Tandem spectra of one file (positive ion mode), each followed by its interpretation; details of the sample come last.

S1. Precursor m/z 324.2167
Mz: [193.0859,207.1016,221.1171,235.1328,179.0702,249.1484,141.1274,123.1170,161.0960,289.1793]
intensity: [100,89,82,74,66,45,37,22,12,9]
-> C18H30NO4+; most likely C18H26O4 as [M+NH4]+. No structure assigned. Likely class: Benzene and substituted derivatives. Retention 10.1 min.
Peak formulas, by exact mass: 123.1170: C9H15+; 141.1274: C9H17O+; 161.0960: C11H13O+; 179.0702: C10H11O3+; 193.0859: C11H13O3+; 207.1016: C12H15O3+; 221.1171: C13H17O3+; 235.1328: C14H19O3+ (loss of C4H11NO); 249.1484: C15H21O3+ (loss of C3H9NO)

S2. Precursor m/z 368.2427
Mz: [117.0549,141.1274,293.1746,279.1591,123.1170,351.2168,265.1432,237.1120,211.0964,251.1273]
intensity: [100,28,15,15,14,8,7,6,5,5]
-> C20H34NO5+; most likely C20H30O5 as [M+NH4]+. No structure assigned. Retention 10.2 min.
Peak formulas, by exact mass: 117.0549: C5H9O3+; 123.1170: C9H15+; 141.1274: C9H17O+; 211.0964: C11H15O4+; 237.1120: C13H17O4+; 279.1591: C16H23O4+ (loss of C4H11NO); 351.2168: C20H31O5+ (loss of NH3)

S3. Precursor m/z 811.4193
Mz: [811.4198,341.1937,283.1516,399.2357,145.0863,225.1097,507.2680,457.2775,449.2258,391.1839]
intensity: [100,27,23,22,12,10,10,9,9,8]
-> No annotation. Retention 10.2 min.

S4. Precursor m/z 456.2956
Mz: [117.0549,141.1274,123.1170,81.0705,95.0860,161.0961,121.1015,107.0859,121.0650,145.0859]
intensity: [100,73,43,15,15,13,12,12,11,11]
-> C24H42NO7+; most likely C24H38O7 as [M+NH4]+. No structure assigned. Retention 10.3 min.
Peak formulas, by exact mass: 81.0705: C6H9+; 95.0860: C7H11+; 107.0859: C8H11+; 117.0549: C5H9O3+; 121.0650: C8H9O+; 121.1015: C9H13+; 123.1170: C9H15+; 141.1274: C9H17O+; 145.0859: C7H13O3+; 161.0961: C11H13O+

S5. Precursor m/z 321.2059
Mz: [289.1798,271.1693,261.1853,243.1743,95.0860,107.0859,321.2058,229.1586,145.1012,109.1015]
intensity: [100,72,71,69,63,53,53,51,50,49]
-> Composition C19H29O4+; not identified further. Retention 10.3 min.
Peak formulas, by exact mass: 95.0860: C7H11+; 107.0859: C8H11+; 109.1015: C8H13+; 145.1012: C11H13+; 229.1586: C16H21O+ (loss of C3H8O3); 243.1743: C17H23O+ (loss of C2H6O3); 261.1853: C17H25O2+ (loss of C2H4O2); 271.1693: C18H23O2+ (loss of CH6O2); 289.1798: C18H25O3+ (loss of CH4O); 321.2058: C19H29O4+ precursor

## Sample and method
Source given for the study: environmental samples
Instrument: Q Exactive
Study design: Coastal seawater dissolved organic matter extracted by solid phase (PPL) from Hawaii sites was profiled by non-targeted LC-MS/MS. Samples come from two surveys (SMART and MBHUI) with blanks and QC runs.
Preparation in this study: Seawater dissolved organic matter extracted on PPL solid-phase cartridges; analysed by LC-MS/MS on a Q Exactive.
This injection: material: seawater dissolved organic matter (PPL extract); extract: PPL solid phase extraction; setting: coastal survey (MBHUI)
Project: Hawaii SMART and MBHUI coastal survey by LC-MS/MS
Keywords: DOM, Hawaii, Non-targeted LC-MS/MS
